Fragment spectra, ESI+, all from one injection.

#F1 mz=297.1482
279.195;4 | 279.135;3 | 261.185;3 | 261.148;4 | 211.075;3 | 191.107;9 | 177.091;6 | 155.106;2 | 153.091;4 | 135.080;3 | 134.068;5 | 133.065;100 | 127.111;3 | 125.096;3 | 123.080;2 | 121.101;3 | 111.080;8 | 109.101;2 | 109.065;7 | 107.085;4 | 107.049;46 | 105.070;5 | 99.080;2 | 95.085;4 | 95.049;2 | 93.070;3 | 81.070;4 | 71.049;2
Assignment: Ion formula C19H21O3+; adduct and structure open. Confidence 1.00. Elutes at 4.1 min.
Annotated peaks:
  191.107 C12H15O2+ loss of C7H6O
  177.091 C11H13O2+ loss of C8H8O
  153.091 C9H13O2+ loss of C10H8O
  133.065 C9H9O+ loss of C10H12O2
  111.080 C7H11O+ loss of C12H10O2
  109.065 C7H9O+ loss of C12H12O2
  107.049 C7H7O+ loss of C12H14O2
  105.070 C8H9+ loss of C11H12O3
  81.070 C6H9+

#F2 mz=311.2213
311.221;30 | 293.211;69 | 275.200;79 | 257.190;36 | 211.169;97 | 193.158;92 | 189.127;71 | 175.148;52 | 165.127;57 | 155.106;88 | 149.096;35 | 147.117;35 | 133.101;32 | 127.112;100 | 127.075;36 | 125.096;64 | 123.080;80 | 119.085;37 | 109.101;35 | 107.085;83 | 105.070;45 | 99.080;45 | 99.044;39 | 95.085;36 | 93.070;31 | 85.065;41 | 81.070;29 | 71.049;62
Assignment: Ion formula C18H31O4+; adduct and structure open. Confidence 1.00. Elutes at 4.1 min.
Annotated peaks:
  311.221 C18H31O4+ (precursor)
  293.211 C18H29O3+ loss of H2O
  275.200 C18H27O2+ loss of 2 H2O
  257.190 C18H25O+ loss of 3 H2O
  211.169 C13H23O2+ loss of C5H8O2
  193.158 C13H21O+ loss of C5H10O3
  175.148 C13H19+ loss of C5H12O4
  165.127 C11H17O+ loss of C7H14O3
  155.106 C9H15O2+ loss of C9H16O2
  149.096 C10H13O+ loss of C8H18O3
  147.117 C11H15+ loss of C7H16O4
  133.101 C10H13+ loss of C8H18O4
  127.112 C8H15O+ loss of C10H16O3
  127.075 C7H11O2+ loss of C11H20O2
  125.096 C8H13O+ loss of C10H18O3
  123.080 C8H11O+ loss of C10H20O3
  119.085 C9H11+ loss of C9H20O4
  109.101 C8H13+
  107.085 C8H11+
  105.070 C8H9+
  99.080 C6H11O+
  99.044 C5H7O2+
  95.085 C7H11+
  93.070 C7H9+
  85.065 C5H9O+
  81.070 C6H9+
  71.049 C4H7O+

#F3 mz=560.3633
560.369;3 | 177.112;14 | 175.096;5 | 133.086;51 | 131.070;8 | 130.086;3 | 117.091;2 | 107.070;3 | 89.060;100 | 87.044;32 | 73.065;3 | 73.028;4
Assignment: C25H54NO12+; most likely C25H50O12 as [M+NH4]+. No structure assigned. Class: Organooxygen compounds. Confidence 0.98. Elutes at 4.2 min.
Possible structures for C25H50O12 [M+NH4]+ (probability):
  44% C=CCOCCOCCOCCOCCOCCOCCOCCOCCOCCOCCOCCO
  5% CC(C)(C)OC(=O)CCOCCOCCOCCOCCOCCOCCOCCOCCOCCO
  3% C=C(C)OCCOCCOCCOCCOCCOCCOCCOCCOCCOCCOCCO (in silico)
  48% other
Annotated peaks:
  560.369 C25H54NO12+ (precursor)
  177.112 C8H17O4+
  175.096 C8H15O4+
  133.086 C6H13O3+
  131.070 C6H11O3+
  89.060 C4H9O2+
  87.044 C4H7O2+

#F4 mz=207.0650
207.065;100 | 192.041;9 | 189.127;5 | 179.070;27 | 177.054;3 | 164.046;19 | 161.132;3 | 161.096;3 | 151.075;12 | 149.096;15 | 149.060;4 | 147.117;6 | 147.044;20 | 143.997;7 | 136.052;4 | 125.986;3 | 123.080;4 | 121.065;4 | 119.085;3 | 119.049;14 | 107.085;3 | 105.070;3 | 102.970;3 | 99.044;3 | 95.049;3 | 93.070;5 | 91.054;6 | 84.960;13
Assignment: C11H11O4+; most likely C11H10O4 as [M+H]+. No structure assigned. Confidence 0.95. Elutes at 4.2 min.
Annotated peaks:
  207.065 C11H11O4+ (precursor)
  192.041 C10H8O4+•
  179.070 C10H11O3+ loss of CO
  177.054 C10H9O3+ loss of CH2O
  164.046 C9H8O3+•
  151.075 C9H11O2+ loss of C2O2
  149.060 C9H9O2+ loss of C2H2O2
  147.044 C9H7O2+ loss of C2H4O2
  136.052 C8H8O2+•
  123.080 C8H11O+ loss of C3O3
  121.065 C8H9O+ loss of C3H2O3
  119.085 C9H11+ loss of C2O4
  119.049 C8H7O+ loss of C3H4O3
  107.085 C8H11+ loss of C3O4
  105.070 C8H9+ loss of C3H2O4
  99.044 C5H7O2+ loss of C6H4O2
  95.049 C6H7O+ loss of C5H4O3
  93.070 C7H9+ loss of C4H2O4
  91.054 C7H7+ loss of C4H4O4

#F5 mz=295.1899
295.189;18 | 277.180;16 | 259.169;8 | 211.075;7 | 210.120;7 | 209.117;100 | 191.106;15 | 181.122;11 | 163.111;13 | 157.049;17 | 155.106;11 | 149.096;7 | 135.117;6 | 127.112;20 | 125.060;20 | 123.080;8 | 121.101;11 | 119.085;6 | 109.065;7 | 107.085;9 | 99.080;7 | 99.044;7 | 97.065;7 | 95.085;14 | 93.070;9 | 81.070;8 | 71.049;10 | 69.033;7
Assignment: Ion formula C17H27O4+; adduct and structure open. Confidence 1.00. Elutes at 4.2 min.
Annotated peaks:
  295.189 C17H27O4+ (precursor)
  277.180 C17H25O3+ loss of H2O
  259.169 C17H23O2+ loss of 2 H2O
  209.117 C12H17O3+ loss of C5H10O
  191.106 C12H15O2+ loss of C5H12O2
  181.122 C11H17O2+ loss of C6H10O2
  163.111 C11H15O+ loss of C6H12O3
  157.049 C7H9O4+ loss of C10H18
  155.106 C9H15O2+ loss of C8H12O2
  149.096 C10H13O+ loss of C7H14O3
  135.117 C10H15+ loss of C7H12O4
  127.112 C8H15O+ loss of C9H12O3
  125.060 C7H9O2+ loss of C10H18O2
  123.080 C8H11O+ loss of C9H16O3
  121.101 C9H13+ loss of C8H14O4
  119.085 C9H11+ loss of C8H16O4
  109.065 C7H9O+ loss of C10H18O3
  107.085 C8H11+ loss of C9H16O4
  99.080 C6H11O+ loss of C11H16O3
  99.044 C5H7O2+ loss of C12H20O2
  97.065 C6H9O+ loss of C11H18O3
  95.085 C7H11+
  93.070 C7H9+
  81.070 C6H9+
  71.049 C4H7O+
  69.033 C4H5O+

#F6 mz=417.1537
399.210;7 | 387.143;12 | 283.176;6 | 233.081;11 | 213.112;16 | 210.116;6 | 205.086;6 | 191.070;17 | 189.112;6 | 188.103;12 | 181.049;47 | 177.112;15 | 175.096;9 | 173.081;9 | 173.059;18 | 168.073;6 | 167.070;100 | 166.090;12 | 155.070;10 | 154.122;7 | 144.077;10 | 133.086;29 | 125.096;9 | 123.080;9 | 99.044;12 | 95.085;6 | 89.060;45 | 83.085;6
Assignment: C22H25O8+; most likely C22H24O8 as [M+H]+. No structure assigned. Confidence 0.96. Elutes at 4.3 min.
Annotated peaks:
  387.143 C21H23O7+ loss of CH2O
  233.081 C13H13O4+ loss of C9H12O4
  213.112 C11H17O4+
  205.086 C12H13O3+
  191.070 C11H11O3+
  189.112 C9H17O4+
  181.049 C9H9O4+
  177.112 C8H17O4+
  175.096 C8H15O4+
  173.081 C8H13O4+
  173.059 C11H9O2+
  167.070 C9H11O3+
  155.070 C8H11O3+
  133.086 C6H13O3+
  125.096 C8H13O+
  123.080 C8H11O+
  99.044 C5H7O2+
  95.085 C7H11+
  89.060 C4H9O2+
  83.085 C6H11+

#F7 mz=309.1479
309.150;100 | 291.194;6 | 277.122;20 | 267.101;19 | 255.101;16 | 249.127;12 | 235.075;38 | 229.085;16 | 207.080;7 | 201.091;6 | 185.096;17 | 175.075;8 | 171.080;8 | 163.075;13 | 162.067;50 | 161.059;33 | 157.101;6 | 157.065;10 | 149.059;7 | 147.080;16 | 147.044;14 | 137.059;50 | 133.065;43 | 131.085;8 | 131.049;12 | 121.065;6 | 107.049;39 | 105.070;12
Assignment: No annotation. Elutes at 4.4 min.

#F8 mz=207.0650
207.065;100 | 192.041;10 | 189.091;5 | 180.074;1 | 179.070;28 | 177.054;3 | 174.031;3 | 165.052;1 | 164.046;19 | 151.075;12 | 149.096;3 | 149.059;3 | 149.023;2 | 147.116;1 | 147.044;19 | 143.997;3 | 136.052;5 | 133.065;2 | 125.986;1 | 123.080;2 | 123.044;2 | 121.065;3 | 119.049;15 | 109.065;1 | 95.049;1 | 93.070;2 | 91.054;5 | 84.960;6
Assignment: C11H11O4+; most likely C11H10O4 as [M+H]+. No structure assigned. Confidence 0.97. Elutes at 4.5 min.
Annotated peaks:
  207.065 C11H11O4+ (precursor)
  192.041 C10H8O4+•
  179.070 C10H11O3+ loss of CO
  177.054 C10H9O3+ loss of CH2O
  174.031 C10H6O3+•
  164.046 C9H8O3+•
  151.075 C9H11O2+ loss of C2O2
  149.059 C9H9O2+ loss of C2H2O2
  149.023 C8H5O3+ loss of C3H6O
  147.044 C9H7O2+ loss of C2H4O2
  136.052 C8H8O2+•
  133.065 C9H9O+ loss of C2H2O3
  123.080 C8H11O+ loss of C3O3
  123.044 C7H7O2+ loss of C4H4O2
  121.065 C8H9O+ loss of C3H2O3
  119.049 C8H7O+ loss of C3H4O3
  109.065 C7H9O+ loss of C4H2O3
  95.049 C6H7O+ loss of C5H4O3
  93.070 C7H9+ loss of C4H2O4
  91.054 C7H7+ loss of C4H4O4

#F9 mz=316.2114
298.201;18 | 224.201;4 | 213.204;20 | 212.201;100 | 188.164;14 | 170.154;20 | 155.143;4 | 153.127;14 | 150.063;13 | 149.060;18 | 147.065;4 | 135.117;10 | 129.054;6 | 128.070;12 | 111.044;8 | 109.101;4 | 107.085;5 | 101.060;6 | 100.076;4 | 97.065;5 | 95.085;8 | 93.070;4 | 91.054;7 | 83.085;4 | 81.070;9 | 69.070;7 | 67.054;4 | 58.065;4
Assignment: C16H30NO5+; most likely C16H29NO5 as [M+H]+. No structure assigned. Confidence 0.75. Elutes at 4.6 min.
Annotated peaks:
  298.201 C16H28NO4+ loss of H2O
  212.201 C13H26NO+ loss of C3H4O4
  188.164 C10H22NO2+ loss of C6H8O3
  170.154 C10H20NO+ loss of C6H10O4
  153.127 C10H17O+ loss of C6H13NO4
  149.060 C9H9O2+ loss of C7H21NO3
  135.117 C10H15+ loss of C6H15NO5
  129.054 C6H9O3+ loss of C10H21NO2
  128.070 C6H10NO2+ loss of C10H20O3
  111.044 C6H7O2+
  109.101 C8H13+
  107.085 C8H11+
  101.060 C5H9O2+
  100.076 C5H10NO+
  97.065 C6H9O+
  95.085 C7H11+
  91.054 C7H7+
  81.070 C6H9+
  69.070 C5H9+

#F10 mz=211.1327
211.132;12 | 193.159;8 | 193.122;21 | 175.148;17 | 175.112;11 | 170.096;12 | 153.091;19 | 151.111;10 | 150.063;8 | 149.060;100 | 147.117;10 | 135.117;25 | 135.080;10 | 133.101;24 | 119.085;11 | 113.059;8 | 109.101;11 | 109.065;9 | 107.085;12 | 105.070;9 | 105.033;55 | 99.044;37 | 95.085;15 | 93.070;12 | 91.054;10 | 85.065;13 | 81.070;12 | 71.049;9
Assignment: Ion formula C12H19O3+; adduct and structure open. Confidence 1.00. Elutes at 4.6 min.
Annotated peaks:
  211.132 C12H19O3+ (precursor)
  193.122 C12H17O2+ loss of H2O
  175.112 C12H15O+ loss of 2 H2O
  153.091 C9H13O2+ loss of C3H6O
  151.111 C10H15O+ loss of C2H4O2
  149.060 C9H9O2+ loss of C3H10O
  147.117 C11H15+ loss of CH2O2 + H2O
  135.117 C10H15+ loss of C2H4O3
  135.080 C9H11O+ loss of C3H8O2
  133.101 C10H13+ loss of C2H6O3
  119.085 C9H11+ loss of C3H8O3
  113.059 C6H9O2+ loss of C6H10O
  109.101 C8H13+ loss of C4H6O3
  109.065 C7H9O+ loss of C5H10O2
  107.085 C8H11+ loss of C4H8O3
  105.070 C8H9+ loss of C4H10O3
  105.033 C7H5O+ loss of C5H14O2
  99.044 C5H7O2+ loss of C7H12O
  95.085 C7H11+ loss of C5H8O3
  93.070 C7H9+ loss of C5H10O3
  91.054 C7H7+ loss of C5H12O3
  85.065 C5H9O+ loss of C7H10O2
  81.070 C6H9+ loss of C6H10O3
  71.049 C4H7O+ loss of C8H12O2

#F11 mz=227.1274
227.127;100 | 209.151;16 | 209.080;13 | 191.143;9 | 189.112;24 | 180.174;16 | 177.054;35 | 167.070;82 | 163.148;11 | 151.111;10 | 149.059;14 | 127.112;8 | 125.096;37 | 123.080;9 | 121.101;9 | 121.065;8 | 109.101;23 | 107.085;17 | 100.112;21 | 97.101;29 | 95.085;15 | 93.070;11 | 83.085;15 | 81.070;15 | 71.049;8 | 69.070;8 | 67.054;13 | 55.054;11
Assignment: Ion formula C12H19O4+; adduct and structure open. May be an in-source fragment. Confidence 0.99. Elutes at 4.6 min.
Annotated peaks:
  227.127 C12H19O4+ (precursor)
  189.112 C9H17O4+ loss of C3H2
  167.070 C9H11O3+ loss of C3H8O
  151.111 C10H15O+ loss of C2H4O3
  149.059 C9H9O2+ loss of C3H10O2
  127.112 C8H15O+ loss of C4H4O3
  125.096 C8H13O+ loss of C4H6O3
  123.080 C8H11O+ loss of C4H8O3
  121.101 C9H13+ loss of C3H6O4
  121.065 C8H9O+ loss of C4H10O3
  109.101 C8H13+ loss of C4H6O4
  107.085 C8H11+ loss of C4H8O4
  97.101 C7H13+ loss of C5H6O4
  95.085 C7H11+ loss of C5H8O4
  93.070 C7H9+ loss of C5H10O4
  83.085 C6H11+ loss of C6H8O4
  81.070 C6H9+ loss of C6H10O4
  71.049 C4H7O+ loss of C8H12O3
  69.070 C5H9+ loss of C7H10O4
  67.054 C5H7+ loss of C7H12O4
  55.054 C4H7+ loss of C8H12O4

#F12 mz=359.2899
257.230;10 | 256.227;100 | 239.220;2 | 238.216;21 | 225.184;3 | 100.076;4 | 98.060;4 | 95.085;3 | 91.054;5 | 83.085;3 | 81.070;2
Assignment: Formula C19H38N2O4 ([M+H]+), rings plus double bonds: 2. No structure assigned. Elutes at 4.6 min.
Annotated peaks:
  256.227 C15H30NO2+ loss of C4H9NO2
  238.216 C15H28NO+ loss of C4H11NO3
  100.076 C5H10NO+
  91.054 C7H7+

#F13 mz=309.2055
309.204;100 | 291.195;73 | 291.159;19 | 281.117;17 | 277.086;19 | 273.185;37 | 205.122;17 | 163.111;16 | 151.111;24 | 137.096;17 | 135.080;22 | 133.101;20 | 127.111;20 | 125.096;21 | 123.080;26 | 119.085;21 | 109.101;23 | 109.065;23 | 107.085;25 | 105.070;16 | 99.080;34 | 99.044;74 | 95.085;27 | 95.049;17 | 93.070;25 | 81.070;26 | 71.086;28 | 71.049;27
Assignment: Ion formula C18H29O4+; adduct and structure open. Confidence 1.00. Elutes at 4.7 min.
Annotated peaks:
  309.204 C18H29O4+ (precursor)
  291.195 C18H27O3+ loss of H2O
  273.185 C18H25O2+ loss of 2 H2O
  205.122 C13H17O2+ loss of C5H12O2
  163.111 C11H15O+ loss of C7H14O3
  151.111 C10H15O+ loss of C8H14O3
  137.096 C9H13O+ loss of C9H16O3
  135.080 C9H11O+ loss of C9H18O3
  133.101 C10H13+ loss of C8H16O4
  127.111 C8H15O+ loss of C10H14O3
  125.096 C8H13O+ loss of C10H16O3
  123.080 C8H11O+ loss of C10H18O3
  119.085 C9H11+ loss of C9H18O4
  109.101 C8H13+
  109.065 C7H9O+
  107.085 C8H11+
  105.070 C8H9+
  99.080 C6H11O+
  99.044 C5H7O2+
  95.085 C7H11+
  95.049 C6H7O+
  93.070 C7H9+
  81.070 C6H9+
  71.086 C5H11+
  71.049 C4H7O+

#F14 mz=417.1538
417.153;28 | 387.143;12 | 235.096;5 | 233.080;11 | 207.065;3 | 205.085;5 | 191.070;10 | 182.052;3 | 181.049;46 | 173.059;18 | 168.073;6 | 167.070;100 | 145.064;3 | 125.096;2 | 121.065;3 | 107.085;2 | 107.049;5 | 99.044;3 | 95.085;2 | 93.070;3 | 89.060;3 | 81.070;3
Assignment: Ion formula C22H25O8+; adduct and structure open. Confidence 0.99. Elutes at 4.7 min.
Possible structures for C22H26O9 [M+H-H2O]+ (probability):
  21% Ciwujiatone, COc1cc(C(=O)C2COC(c3cc(OC)c(O)c(OC)c3)C2CO)cc(OC)c1O
  79% other
Annotated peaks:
  417.153 C22H25O8+ (precursor)
  387.143 C21H23O7+ loss of CH2O
  235.096 C13H15O4+ loss of C9H10O4
  233.080 C13H13O4+ loss of C9H12O4
  205.085 C12H13O3+
  191.070 C11H11O3+
  181.049 C9H9O4+
  173.059 C11H9O2+
  167.070 C9H11O3+
  107.049 C7H7O+

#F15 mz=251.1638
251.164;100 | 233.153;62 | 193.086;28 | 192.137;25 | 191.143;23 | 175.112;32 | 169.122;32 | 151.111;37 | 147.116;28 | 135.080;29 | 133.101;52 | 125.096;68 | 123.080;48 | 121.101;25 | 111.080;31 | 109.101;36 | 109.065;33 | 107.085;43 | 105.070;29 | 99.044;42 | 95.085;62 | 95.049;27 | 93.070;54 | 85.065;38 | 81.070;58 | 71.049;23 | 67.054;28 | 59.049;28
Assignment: C15H23O3+; most likely C15H22O3 as [M+H]+. No structure assigned. Confidence 0.76. Elutes at 4.7 min.
Annotated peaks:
  251.164 C15H23O3+ (precursor)
  233.153 C15H21O2+ loss of H2O
  193.086 C11H13O3+ loss of C4H10
  191.143 C13H19O+ loss of C2H4O2
  175.112 C12H15O+ loss of C3H8O2
  169.122 C10H17O2+ loss of C5H6O
  151.111 C10H15O+ loss of C5H8O2
  147.116 C11H15+ loss of C4H8O3
  135.080 C9H11O+ loss of C6H12O2
  133.101 C10H13+ loss of C5H10O3
  125.096 C8H13O+ loss of C7H10O2
  123.080 C8H11O+ loss of C7H12O2
  121.101 C9H13+ loss of C6H10O3
  111.080 C7H11O+ loss of C8H12O2
  109.101 C8H13+ loss of C7H10O3
  109.065 C7H9O+ loss of C8H14O2
  107.085 C8H11+ loss of C7H12O3
  105.070 C8H9+ loss of C7H14O3
  99.044 C5H7O2+ loss of C10H16O
  95.085 C7H11+ loss of C8H12O3
  95.049 C6H7O+ loss of C9H16O2
  93.070 C7H9+ loss of C8H14O3
  85.065 C5H9O+ loss of C10H14O2
  81.070 C6H9+ loss of C9H14O3
  71.049 C4H7O+ loss of C11H16O2
  67.054 C5H7+ loss of C10H16O3
  59.049 C3H7O+ loss of C12H16O2

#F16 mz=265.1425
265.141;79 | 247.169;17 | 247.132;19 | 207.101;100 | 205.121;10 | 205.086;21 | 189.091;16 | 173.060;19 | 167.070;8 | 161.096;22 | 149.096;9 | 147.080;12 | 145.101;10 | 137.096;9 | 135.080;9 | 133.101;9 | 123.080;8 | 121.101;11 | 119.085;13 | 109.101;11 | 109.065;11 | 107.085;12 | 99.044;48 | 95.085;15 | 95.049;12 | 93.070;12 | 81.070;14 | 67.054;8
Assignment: No confident match or formula. Elutes at 4.7 min.

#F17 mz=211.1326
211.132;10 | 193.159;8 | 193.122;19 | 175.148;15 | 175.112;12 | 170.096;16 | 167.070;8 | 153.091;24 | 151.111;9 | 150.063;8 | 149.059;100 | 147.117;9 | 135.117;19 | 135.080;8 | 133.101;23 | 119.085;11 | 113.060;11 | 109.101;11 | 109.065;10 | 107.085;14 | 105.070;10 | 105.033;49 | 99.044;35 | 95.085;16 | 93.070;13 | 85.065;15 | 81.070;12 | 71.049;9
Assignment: Ion formula C12H19O3+; adduct and structure open. Confidence 1.00. Elutes at 4.8 min.
Annotated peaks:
  211.132 C12H19O3+ (precursor)
  193.122 C12H17O2+ loss of H2O
  175.112 C12H15O+ loss of 2 H2O
  167.070 C9H11O3+ loss of C3H8
  153.091 C9H13O2+ loss of C3H6O
  151.111 C10H15O+ loss of C2H4O2
  149.059 C9H9O2+ loss of C3H10O
  147.117 C11H15+ loss of CH2O2 + H2O
  135.117 C10H15+ loss of C2H4O3
  135.080 C9H11O+ loss of C3H8O2
  133.101 C10H13+ loss of C2H6O3
  119.085 C9H11+ loss of C3H8O3
  113.060 C6H9O2+ loss of C6H10O
  109.101 C8H13+ loss of C4H6O3
  109.065 C7H9O+ loss of C5H10O2
  107.085 C8H11+ loss of C4H8O3
  105.070 C8H9+ loss of C4H10O3
  105.033 C7H5O+ loss of C5H14O2
  99.044 C5H7O2+ loss of C7H12O
  95.085 C7H11+ loss of C5H8O3
  93.070 C7H9+ loss of C5H10O3
  85.065 C5H9O+ loss of C7H10O2
  81.070 C6H9+ loss of C6H10O3
  71.049 C4H7O+ loss of C8H12O2

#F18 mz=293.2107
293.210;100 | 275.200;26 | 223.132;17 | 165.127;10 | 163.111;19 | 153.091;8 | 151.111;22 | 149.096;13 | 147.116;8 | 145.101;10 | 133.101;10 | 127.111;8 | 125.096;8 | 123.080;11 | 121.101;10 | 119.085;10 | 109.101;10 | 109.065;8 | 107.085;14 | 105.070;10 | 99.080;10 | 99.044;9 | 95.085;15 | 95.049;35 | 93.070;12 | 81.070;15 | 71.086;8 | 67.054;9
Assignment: Ion formula C18H29O3+; adduct and structure open. Confidence 1.00. Elutes at 4.9 min.
Annotated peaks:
  293.210 C18H29O3+ (precursor)
  275.200 C18H27O2+ loss of H2O
  223.132 C13H19O3+ loss of C5H10
  165.127 C11H17O+ loss of C7H12O2
  163.111 C11H15O+ loss of C7H14O2
  153.091 C9H13O2+ loss of C9H16O
  151.111 C10H15O+ loss of C8H14O2
  149.096 C10H13O+ loss of C8H16O2
  147.116 C11H15+ loss of C7H14O3
  145.101 C11H13+ loss of C7H16O3
  133.101 C10H13+ loss of C8H16O3
  127.111 C8H15O+ loss of C10H14O2
  125.096 C8H13O+ loss of C10H16O2
  123.080 C8H11O+ loss of C10H18O2
  121.101 C9H13+ loss of C9H16O3
  119.085 C9H11+ loss of C9H18O3
  109.101 C8H13+ loss of C10H16O3
  109.065 C7H9O+ loss of C11H20O2
  107.085 C8H11+ loss of C10H18O3
  105.070 C8H9+ loss of C10H20O3
  99.080 C6H11O+ loss of C12H18O2
  99.044 C5H7O2+ loss of C13H22O
  95.085 C7H11+ loss of C11H18O3
  95.049 C6H7O+ loss of C12H22O2
  93.070 C7H9+
  81.070 C6H9+
  71.086 C5H11+
  67.054 C5H7+

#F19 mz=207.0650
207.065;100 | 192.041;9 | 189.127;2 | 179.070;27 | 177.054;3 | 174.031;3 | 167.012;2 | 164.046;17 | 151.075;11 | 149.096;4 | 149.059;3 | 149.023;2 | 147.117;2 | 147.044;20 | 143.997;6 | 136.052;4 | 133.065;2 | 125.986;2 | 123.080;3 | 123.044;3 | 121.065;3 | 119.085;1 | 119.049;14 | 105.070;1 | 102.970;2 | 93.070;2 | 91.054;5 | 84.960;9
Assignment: Ion formula C11H11O4+; adduct and structure open. Confidence 1.00. Elutes at 4.9 min.
Annotated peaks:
  207.065 C11H11O4+ (precursor)
  192.041 C10H8O4+•
  179.070 C10H11O3+ loss of CO
  177.054 C10H9O3+ loss of CH2O
  174.031 C10H6O3+•
  164.046 C9H8O3+•
  151.075 C9H11O2+ loss of C2O2
  149.059 C9H9O2+ loss of C2H2O2
  149.023 C8H5O3+ loss of C3H6O
  147.044 C9H7O2+ loss of C2H4O2
  136.052 C8H8O2+•
  133.065 C9H9O+ loss of C2H2O3
  123.080 C8H11O+ loss of C3O3
  123.044 C7H7O2+ loss of C4H4O2
  121.065 C8H9O+ loss of C3H2O3
  119.085 C9H11+ loss of C2O4
  119.049 C8H7O+ loss of C3H4O3
  105.070 C8H9+ loss of C3H2O4
  93.070 C7H9+ loss of C4H2O4
  91.054 C7H7+ loss of C4H4O4

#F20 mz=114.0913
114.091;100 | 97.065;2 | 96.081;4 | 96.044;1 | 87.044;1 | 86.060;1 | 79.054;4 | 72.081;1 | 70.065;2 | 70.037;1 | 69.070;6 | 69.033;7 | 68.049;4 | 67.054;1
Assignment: Ion formula C6H12NO+; adduct and structure open. Confidence 1.00. Elutes at 4.9 min.
Annotated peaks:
  114.091 C6H12NO+ (precursor)
  97.065 C6H9O+ loss of NH3
  96.081 C6H10N+ loss of H2O
  86.060 C4H8NO+ loss of C2H4
  79.054 C6H7+ loss of H2O + NH3
  72.081 C4H10N+ loss of C2H2O
  70.065 C4H8N+ loss of C2H4O
  69.070 C5H9+ loss of CH3NO
  69.033 C4H5O+ loss of C2H7N
  68.049 C4H6N+ loss of C2H6O
  67.054 C5H7+ loss of CH5NO

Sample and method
Source given for the study: built environment
MS platform: Q Exactive
Surface location: building_door_handle
Material: metal surface swab
Method: C18 positive ESI Q Exactive Plus
Setting: teaching building
Extract: 50% ethanol
Data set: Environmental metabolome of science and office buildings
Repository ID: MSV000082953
